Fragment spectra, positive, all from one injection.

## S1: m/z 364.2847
81.070|14 [C6H9+]  93.070|10 [C7H9+]  95.049|45 [C6H7O+]  95.086|17 [C7H11+]  105.070|21 [C8H9+]
107.086|15 [C8H11+]  109.101|10 [C8H13+]  119.086|13 [C9H11+]  121.065|9 [C8H9O+]  121.101|12
123.080|27 [C8H11O+]  131.086|12 [C10H11+]  133.101|15  145.101|22  159.117|18 [C12H15+]
171.138|15 [C10H19O2+]  185.132|9 [C14H17+]  219.175|17 [C15H23O+]  233.191|18 [C16H25O+]  243.174|17
249.185|16 [C16H25O2+]  261.185|69 [C17H25O2+]  266.212|12 [C16H28NO2+]  278.212|21 [C17H28NO2+]  301.217|11 [C20H29O2+]
319.227|10 [C20H31O3+]  329.248|18 [C22H33O2+]  347.259|100 [C22H35O3+]
Best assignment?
Ion formula C22H38NO3+; adduct and structure open. Confidence 0.96. RT = 626 s

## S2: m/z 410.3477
81.070|5 [C6H9+]  83.086|10 [C6H11+]  85.101|79 [C6H13+]  87.044|8 [C4H7O2+]  87.081|14 [C5H11O+]
89.060|100  95.086|5 [C7H11+]  98.097|6  99.117|8 [C7H15+]  103.075|12 [C5H11O2+]
109.101|5 [C8H13+]  121.101|5  125.096|5 [C8H13O+]  131.107|8 [C7H15O2+]  133.086|47
141.164|9 [C10H21+]  149.024|5  151.097|10 [C6H15O4+]  185.190|10 [C12H25O+]  191.128|5 [C9H19O4+]
229.217|11  239.149|13 [C10H23O6+]  243.232|18  273.242|9  301.217|5
309.279|18 [C20H37O2+]  333.242|12  393.321|27 [C21H45O6+]
What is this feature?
C21H48NO6+; most likely C21H44O6 as [M+NH4]+. No structure assigned. Likely class: Organooxygen compounds. Confidence 0.95. RT = 628 s

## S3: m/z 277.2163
81.070|6 [C6H9+]  85.065|6 [C5H9O+]  93.070|6 [C7H9+]  95.086|24 [C7H11+]  105.070|6 [C8H9+]
107.086|9 [C8H11+]  109.101|8 [C8H13+]  113.096|16 [C7H13O+]  119.086|7 [C9H11+]  121.101|10
123.117|5 [C9H15+]  133.101|8  145.102|7  147.117|5 [C11H15+]  149.096|15 [C10H13O+]
159.117|5 [C12H15+]  161.097|5 [C11H13O+]  161.133|6 [C12H17+]  163.112|5 [C11H15O+]  185.133|5
189.127|5 [C13H17O+]  201.164|11 [C15H21+]  203.143|8 [C14H19O+]  207.137|5 [C13H19O2+]  221.154|4 [C14H21O2+]
241.195|7 [C18H25+]  259.205|12 [C18H27O+]  277.216|100 [precursor]
Best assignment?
Ion formula C18H29O2+; adduct and structure open. Confidence 1.00. RT = 630 s

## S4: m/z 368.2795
81.070|7 [C6H9+]  83.086|7 [C6H11+]  85.101|7 [C6H13+]  89.060|5  93.070|3
95.086|13 [C7H11+]  107.086|6 [C8H11+]  109.101|16 [C8H13+]  113.096|4 [C7H13O+]  119.086|5 [C9H11+]
121.101|5  123.117|6 [C9H15+]  127.112|15 [C8H15O+]  133.101|4  135.117|4
147.117|12 [C11H15+]  161.133|15 [C12H17+]  165.128|6 [C11H17O+]  179.143|12 [C12H19O+]  187.148|5 [C14H19+]
189.127|8 [C13H17O+]  207.138|100 [C13H19O2+]  273.221|3  305.247|7 [C20H33O2+]  315.232|10 [C21H31O2+]
333.242|15 [C21H33O3+]  333.279|5  351.254|45 [C21H35O4+]
What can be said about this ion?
C21H38NO4+; most likely C21H34O4 as [M+NH4]+. No structure assigned. Confidence 0.98. RT = 631 s.
Structure candidates for C21H34O4 [M+NH4]+, most likely first: 7-[2-oxo-5-(3-oxonon-1-enyl)cyclopentyl]heptanoic acid, CCCCCCC(=O)C=CC1CCC(=O)C1CCCCCCC(=O)O (0.06); Pregnanetriolone, CC(O)C1(O)CCC2C3CCC4CC(O)CCC4(C)C3C(=O)CC21C (0.04); not listed (0.90)

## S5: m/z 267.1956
81.070|3  95.086|4 [C7H11+]  98.984|3  107.086|3  109.065|4
109.101|3  119.086|4  121.101|2  123.081|8 [C8H11O+]  133.101|3
165.091|2  189.164|4  207.175|100 [C14H23O+]  221.190|15 [C15H25O+]  249.186|5 [C16H25O2+]
267.196|47 [precursor]
Annotation?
Ion formula C16H27O3+; adduct and structure open. Confidence 1.00. RT = 634 s

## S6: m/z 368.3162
79.054|7 [C6H7+]  81.070|28 [C6H9+]  83.086|16 [C6H11+]  85.065|7 [C5H9O+]  93.070|16 [C7H9+]
95.086|25 [C7H11+]  97.065|7 [C6H9O+]  105.070|7 [C8H9+]  107.086|16 [C8H11+]  109.101|16 [C8H13+]
119.086|8 [C9H11+]  121.101|19  123.117|8 [C9H15+]  133.101|14  135.117|12 [C10H15+]
142.159|100 [C9H20N+]  145.102|7  147.117|9 [C11H15+]  149.132|11 [C11H17+]  156.175|28 [C10H22N+]
163.148|7 [C12H19+]  173.133|8 [C13H17+]  175.149|6 [C13H19+]  305.284|7 [C21H37O+]  315.268|8 [C22H35O+]
333.279|79 [C22H37O2+]  350.306|80 [C22H40NO2+]  351.290|9 [C22H39O3+]
What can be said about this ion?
Ion formula C22H42NO3+; adduct and structure open. Confidence 0.97. RT = 636 s

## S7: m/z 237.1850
79.054|9 [C6H7+]  81.070|5 [C6H9+]  85.101|13 [C6H13+]  95.049|6 [C6H7O+]  95.086|6 [C7H11+]
97.065|5 [C6H9O+]  105.070|5 [C8H9+]  107.086|17 [C8H11+]  109.065|100 [C7H9O+]  109.101|12 [C8H13+]
113.096|7 [C7H13O+]  121.065|16 [C8H9O+]  121.101|5  123.080|10 [C8H11O+]  125.096|14 [C8H13O+]
131.085|7  135.081|17  137.096|5 [C9H13O+]  139.075|26 [C8H11O2+]  145.101|9
147.117|6 [C11H15+]  152.083|8  153.091|19 [C9H13O2+]  163.148|6 [C12H19+]  179.143|8 [C12H19O+]
187.149|7 [C14H19+]  205.159|24 [C14H21O+]  237.185|82 [precursor]
What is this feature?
Ion formula C15H25O2+; adduct and structure open. Confidence 1.00. RT = 648 s

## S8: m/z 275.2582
83.085|8 [C6H11+]  85.101|100 [C6H13+]  117.091|17 [C6H13O2+]  133.101|5  135.101|5 [C6H15O3+]
159.117|10  173.132|6  217.158|7  257.226|6
Annotation?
C16H35O3+; most likely C16H34O3 as [M+H]+. No structure assigned. Confidence 0.95. RT = 651 s

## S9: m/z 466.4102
85.101|2  89.060|47  95.086|2  133.086|49  151.097|3
177.112|6  195.123|3  239.149|100 [C10H23O6+]  255.232|35 [C16H31O2+]  421.352|4 [C23H49O6+]
466.411|12 [precursor]
Best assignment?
C25H56NO6+; most likely C25H52O6 as [M+NH4]+. No structure assigned. Likely class: Organooxygen compounds. Confidence 0.96. RT = 656 s.
Structure candidates for C25H52O6 [M+NH4]+, most likely first: CCCCCCCCCCCCCCCOCCOCCOCCOCCOCCO (0.44); not listed (0.56)

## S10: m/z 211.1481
81.070|4 [C6H9+]  83.086|35 [C6H11+]  91.054|6 [C7H7+]  93.070|4  95.086|14 [C7H11+]
105.070|9 [C8H9+]  117.070|29 [C9H9+]  119.086|11 [C9H11+]  124.087|7  129.070|12 [C10H9+]
133.102|3  141.070|33 [C11H9+]  143.086|16 [C11H11+]  145.102|4  153.070|6 [C12H9+]
154.078|14 [C12H10+•]  155.086|99 [C12H11+]  157.102|5 [C12H13+]  165.113|5  167.086|4 [C13H11+]
168.093|5  169.101|100 [C13H13+]  170.109|4  181.101|6 [C14H13+]  182.109|10
183.117|21 [C14H15+]  196.125|11 [C15H16+•]  211.148|94 [precursor]
Annotation?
Ion formula C16H19+; adduct and structure open. Confidence 0.99. RT = 657 s

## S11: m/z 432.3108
81.070|7 [C6H9+]  83.049|7 [C5H7O+]  93.070|9 [C7H9+]  95.049|14 [C6H7O+]  95.085|7 [C7H11+]
98.097|12 [C6H12N+]  99.081|9 [C6H11O+]  107.086|9 [C8H11+]  109.101|21 [C8H13+]  113.060|7 [C6H9O2+]
119.086|12 [C9H11+]  121.101|13  133.101|10  135.117|12 [C10H15+]  147.081|15 [C10H11O+]
147.117|8 [C11H15+]  149.133|10 [C11H17+]  151.112|12 [C10H15O+]  159.117|8 [C12H15+]  161.096|6 [C11H13O+]
161.132|6 [C12H17+]  179.144|11 [C12H19O+]  192.139|12 [C12H18NO+]  213.164|7 [C16H21+]  231.175|6 [C16H23O+]
396.290|22 [C26H38NO2+]  414.301|100 [C26H40NO3+]  432.311|70 [precursor]
Which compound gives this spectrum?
Ion formula C26H42NO4+; adduct and structure open. Confidence 1.00. RT = 664 s

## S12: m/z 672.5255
87.044|8 [C4H7O2+]  89.060|100 [C4H9O2+]  133.086|68  152.152|3  177.112|16 [C8H17O4+]
188.963|3  303.986|3  313.232|3  313.279|8  313.315|6
459.278|12  515.332|3
What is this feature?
C34H74NO11+; most likely C34H70O11 as [M+NH4]+. No structure assigned. Likely class: Organooxygen compounds. Confidence 0.91. RT = 664 s.
Structure candidates for C34H70O11 [M+NH4]+, most likely first: CCCCCCCCCCCCCCOCCOCCOCCOCCOCCOCCOCCOCCOCCOCCO (0.28); CCCCCCCCCCCCC(C)OCCOCCOCCOCCOCCOCCOCCOCCOCCOCCO (in silico) (0.05); not listed (0.67)

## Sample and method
Source given for the study: Ocean Environmental Samples
Mass spectrometer: Q Exactive
Method: Q Exactive
Title: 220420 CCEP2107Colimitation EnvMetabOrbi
